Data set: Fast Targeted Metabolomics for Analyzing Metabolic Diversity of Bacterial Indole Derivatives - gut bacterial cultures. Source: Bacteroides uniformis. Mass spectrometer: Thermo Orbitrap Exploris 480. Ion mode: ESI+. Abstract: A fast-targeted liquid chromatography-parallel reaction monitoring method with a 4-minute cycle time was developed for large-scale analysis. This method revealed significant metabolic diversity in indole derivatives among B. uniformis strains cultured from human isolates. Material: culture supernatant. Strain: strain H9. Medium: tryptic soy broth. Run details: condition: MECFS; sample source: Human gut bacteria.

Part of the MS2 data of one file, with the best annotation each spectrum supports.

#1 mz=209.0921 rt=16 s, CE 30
(70.0653, 34) [C4H8N+ (loss of C6H5NO3)]  (84.0809, 39) [C5H10N+ (loss of C5H3NO3)]  (112.0756, 6) [C6H10NO+ (loss of C4H3NO2)]  (125.0711, 100) [C6H9N2O+ (loss of C4H4O2)]  (153.0662, 4) [C7H9N2O2+ (loss of C3H4O)]  (154.0742, 9)  (181.1343, 25)
Best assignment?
Tentative composition C10H13N2O3+.

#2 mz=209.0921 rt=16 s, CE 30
(58.9525, 5)  (70.0653, 48) [C4H8N+ (loss of C6H5NO3)]  (84.0781, 6)  (84.0809, 42) [C5H10N+ (loss of C5H3NO3)]  (108.0734, 4)  (125.0712, 100) [C6H9N2O+ (loss of C4H4O2)]  (153.0659, 6) [C7H9N2O2+ (loss of C3H4O)]  (154.0742, 11) [C7H10N2O2+•]  (181.1339, 30)
Best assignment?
Composition C10H13N2O3+; not identified further.

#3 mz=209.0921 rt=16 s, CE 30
(70.0653, 39) [C4H8N+ (loss of C6H5NO3)]  (84.0809, 47) [C5H10N+ (loss of C5H3NO3)]  (112.0759, 6) [C6H10NO+ (loss of C4H3NO2)]  (125.0711, 100) [C6H9N2O+ (loss of C4H4O2)]  (153.0661, 7) [C7H9N2O2+ (loss of C3H4O)]  (154.0738, 11) [C7H10N2O2+•]  (181.1339, 26)
Which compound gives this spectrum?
Tentative composition C10H13N2O3+.
